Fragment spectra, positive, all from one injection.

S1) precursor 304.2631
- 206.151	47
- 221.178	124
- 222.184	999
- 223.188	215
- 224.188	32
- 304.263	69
C20H34NO+; most likely C20H33NO as [M+H]+. No structure assigned. Observed at 5.3 min.
Assigned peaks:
- m/z 221.178 C14H23NO+•
- m/z 222.184 C14H24NO+ (C6H10 lost)
- m/z 304.263 C20H34NO+ precursor
Possible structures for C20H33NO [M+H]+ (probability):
- 2,4-ditert-butyl-6-(cyclohexylamino)phenol, CC(C)(C)c1cc(NC2CCCCC2)c(O)c(C(C)(C)C)c1 (0.22)
- CC(C)(C)c1cc(NC2CCCCC2)cc(C(C)(C)C)c1O (in silico) (0.09)
- something else (0.69)

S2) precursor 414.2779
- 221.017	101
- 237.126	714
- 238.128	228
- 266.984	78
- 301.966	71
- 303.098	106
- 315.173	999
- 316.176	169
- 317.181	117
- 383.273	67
No annotation. Observed at 5.7 min.

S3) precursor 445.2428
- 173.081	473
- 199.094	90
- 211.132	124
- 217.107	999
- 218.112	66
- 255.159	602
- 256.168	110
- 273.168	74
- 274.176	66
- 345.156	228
The ion is C22H37O9+. This ion alone may not settle the call. Observed at 5.8 min.
Assigned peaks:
- m/z 173.081 C8H13O4+
- m/z 211.132 C12H19O3+
- m/z 217.107 C10H17O5+
- m/z 255.159 C14H23O4+ (C8H14O5 lost)
- m/z 345.156 C16H25O8+ (C6H12O lost)

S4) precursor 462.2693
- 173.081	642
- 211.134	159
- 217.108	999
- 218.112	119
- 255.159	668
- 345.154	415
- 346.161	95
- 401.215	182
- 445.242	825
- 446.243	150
C22H40NO9+; most likely C22H36O9 as [M+NH4]+. No structure assigned. Class: Carboxylic acids and derivatives. Observed at 5.8 min.
Assigned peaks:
- m/z 173.081 C8H13O4+
- m/z 217.108 C10H17O5+
- m/z 255.159 C14H23O4+
- m/z 345.154 C16H25O8+ (C6H15NO lost)
- m/z 401.215 C20H33O8+ (C2H7NO lost)
- m/z 445.242 C22H37O9+ (NH3 lost)

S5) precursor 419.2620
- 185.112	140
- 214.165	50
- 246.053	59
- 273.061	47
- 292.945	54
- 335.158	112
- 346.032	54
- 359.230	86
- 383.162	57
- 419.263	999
No confident match or formula. Observed at 6.2 min.

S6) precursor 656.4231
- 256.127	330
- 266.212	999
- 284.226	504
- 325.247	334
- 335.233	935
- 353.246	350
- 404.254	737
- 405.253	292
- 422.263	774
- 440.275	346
C32H58N5O9+; most likely C32H57N5O9 as [M+H]+. No structure assigned. Observed at 6.8 min.
Assigned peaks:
- m/z 266.212 C16H28NO2+
- m/z 335.233 C19H31N2O3+
- m/z 353.246 C24H33O2+
- m/z 404.254 C22H34N3O4+
- m/z 440.275 C22H38N3O6+
Possible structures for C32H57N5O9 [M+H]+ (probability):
- Stephensiolide G, CCCCCCCCCCCC(=O)NC1C(=O)NC(CO)C(=O)NC(CO)C(=O)NC(C(C)C)C(=O)NC(C(C)C)C(=O)OC1C (0.18)
- something else (0.82)

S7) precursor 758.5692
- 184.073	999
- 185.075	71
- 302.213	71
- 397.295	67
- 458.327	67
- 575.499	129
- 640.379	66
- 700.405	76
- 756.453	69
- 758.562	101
[M+H]+ of PC 34:2, C42H80NO8P (rule-based lipid annotation). Observed at 7.7 min.
Assigned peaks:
- m/z 184.073 C5H15NO4P+
- m/z 397.295 C23H41O5+
- m/z 758.562 C42H81NO8P+ precursor

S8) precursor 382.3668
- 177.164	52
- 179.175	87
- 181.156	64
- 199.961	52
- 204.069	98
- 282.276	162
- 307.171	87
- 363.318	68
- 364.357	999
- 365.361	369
The ion is C24H48NO2+. Observed at 7.9 min.
Assigned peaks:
- m/z 177.164 C13H21+
- m/z 364.357 C24H46NO+ (H2O lost)

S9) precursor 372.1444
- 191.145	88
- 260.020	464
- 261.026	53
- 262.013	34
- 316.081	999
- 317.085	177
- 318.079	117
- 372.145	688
C21H26NOS2+; most likely C21H25NOS2 as [M+H]+. No structure assigned. Class: Benzothiazoles. Observed at 8.3 min.
Assigned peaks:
- m/z 260.020 C13H10NOS2+ (C8H16 lost)
- m/z 316.081 C17H18NOS2+ (C4H8 lost)
- m/z 372.145 C21H26NOS2+ precursor
Possible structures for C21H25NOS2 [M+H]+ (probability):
- CC(C)(C)c1cc(Sc2nc3ccccc3s2)cc(C(C)(C)C)c1O (in silico) (0.19)
- CC(C)(C)c1cc(Sc2nc3ccccc3s2)c(O)c(C(C)(C)C)c1 (in silico) (0.04)
- something else (0.77)

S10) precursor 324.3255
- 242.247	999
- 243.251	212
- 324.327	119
C21H42NO+; most likely C21H41NO as [M+H]+. No structure assigned. Observed at 8.7 min.
Assigned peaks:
- m/z 242.247 C15H32NO+ (C6H10 lost)
- m/z 324.327 C21H42NO+ precursor
Possible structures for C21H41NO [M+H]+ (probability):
- CCCCCCCCCCCCCCC(=O)NC1CCCCC1 (in silico) (0.10)
- something else (0.90)

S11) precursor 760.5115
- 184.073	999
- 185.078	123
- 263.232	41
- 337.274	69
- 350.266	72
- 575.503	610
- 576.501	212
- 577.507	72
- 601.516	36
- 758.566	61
[M+H]+ of PS 34:2, C40H74NO10P (rule-based lipid annotation). Observed at 8.9 min.
Assigned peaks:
- m/z 337.274 C21H37O3+
- m/z 575.503 C37H67O4+ (C3H8NO6P lost)

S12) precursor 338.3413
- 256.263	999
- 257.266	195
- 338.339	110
The ion is C22H44NO+. Observed at 9.1 min.
Assigned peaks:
- m/z 256.263 C16H34NO+ (C6H10 lost)
- m/z 338.339 C22H44NO+ precursor
Possible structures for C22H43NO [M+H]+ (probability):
- N-cyclohexylhexadecanamide, CCCCCCCCCCCCCCCC(=O)NC1CCCCC1 (0.26)
- something else (0.74)

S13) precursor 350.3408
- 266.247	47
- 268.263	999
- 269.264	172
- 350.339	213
The ion is C23H44NO+. Observed at 9.2 min.
Assigned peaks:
- m/z 266.247 C17H32NO+ (C6H12 lost)
- m/z 268.263 C17H34NO+ (C6H10 lost)
- m/z 350.339 C23H44NO+ precursor

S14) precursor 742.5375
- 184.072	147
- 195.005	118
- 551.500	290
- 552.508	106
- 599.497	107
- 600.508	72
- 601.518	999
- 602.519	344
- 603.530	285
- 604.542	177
The ion is C41H77NO8P+. Observed at 9.4 min.
Assigned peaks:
- m/z 184.072 C9H12O4+•
- m/z 195.005 C5H8O6P+
- m/z 601.518 C39H69O4+ (C2H8NO4P lost)

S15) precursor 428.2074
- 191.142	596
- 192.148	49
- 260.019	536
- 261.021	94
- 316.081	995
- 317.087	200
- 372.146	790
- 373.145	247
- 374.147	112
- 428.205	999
C25H34NOS2+; most likely C25H33NOS2 as [M+H]+. No structure assigned. Observed at 9.4 min.
Assigned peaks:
- m/z 191.142 C13H19O+
- m/z 260.019 C13H10NOS2+ (C12H24 lost)
- m/z 316.081 C17H18NOS2+ (C8H16 lost)
- m/z 372.146 C21H26NOS2+ (C4H8 lost)
- m/z 428.205 C25H34NOS2+ precursor

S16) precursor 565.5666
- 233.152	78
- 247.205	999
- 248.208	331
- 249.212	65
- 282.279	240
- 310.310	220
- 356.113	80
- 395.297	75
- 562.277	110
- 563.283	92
C36H73N2O2+; most likely C36H72N2O2 as [M+H]+. No structure assigned. Observed at 9.5 min.
Assigned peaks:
- m/z 247.205 C17H27O+
- m/z 282.279 C18H36NO+
- m/z 310.310 C20H40NO+
Possible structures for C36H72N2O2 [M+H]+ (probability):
- N-[2-(hexadecanoylamino)ethyl]octadecanamide, CCCCCCCCCCCCCCCCCC(=O)NCCNC(=O)CCCCCCCCCCCCCCC (0.46)
- something else (0.54)

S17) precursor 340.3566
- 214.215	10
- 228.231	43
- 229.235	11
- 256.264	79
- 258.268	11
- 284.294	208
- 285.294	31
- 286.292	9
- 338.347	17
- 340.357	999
C22H46NO+; most likely C22H45NO as [M+H]+. No structure assigned. Observed at 9.7 min.
Assigned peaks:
- m/z 214.215 C13H28NO+ (C9H18 lost)
- m/z 228.231 C14H30NO+ (C8H16 lost)
- m/z 256.264 C16H34NO+ (C6H12 lost)
- m/z 284.294 C18H38NO+ (C4H8 lost)
- m/z 340.357 C22H46NO+ precursor

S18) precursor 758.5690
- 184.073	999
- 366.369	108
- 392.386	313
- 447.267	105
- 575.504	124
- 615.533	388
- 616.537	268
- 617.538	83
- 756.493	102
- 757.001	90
PC 34:2, C42H80NO8P, [M+H]+; phosphatidylcholine by its class-specific fragments. Observed at 9.8 min.
Assigned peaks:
- m/z 184.073 C5H15NO4P+
- m/z 575.504 C37H67O4+ (C5H14NO4P lost)
- m/z 615.533 C40H71O4+ (C2H10NO4P lost)

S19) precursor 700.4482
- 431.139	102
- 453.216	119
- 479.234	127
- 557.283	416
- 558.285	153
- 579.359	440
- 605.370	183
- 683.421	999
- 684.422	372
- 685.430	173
C37H63N3NaO8+ fits the precursor and fragments; [M+Na]+ of C37H63N3O8. Structure not assigned. Observed at 11.1 min.
Assigned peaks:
- m/z 479.234 C22H36N2NaO8+
- m/z 557.283 C28H42N2NaO8+ (C9H21N lost)
- m/z 579.359 C29H52N2NaO8+ (C8H11N lost)
- m/z 683.421 C37H60N2NaO8+ (NH3 lost)
- m/z 685.430 C36H60N3NaO8+•

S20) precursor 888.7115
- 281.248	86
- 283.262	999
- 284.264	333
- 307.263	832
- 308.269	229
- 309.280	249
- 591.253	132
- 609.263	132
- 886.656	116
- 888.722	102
No confident match or formula. Observed at 11.6 min.

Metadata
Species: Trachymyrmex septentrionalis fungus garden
Acquired on: maXis
Method: C18 reversed phase, ESI, maXis Q-TOF
Material: fungus garden
Extract: dichloromethane/methanol
Title: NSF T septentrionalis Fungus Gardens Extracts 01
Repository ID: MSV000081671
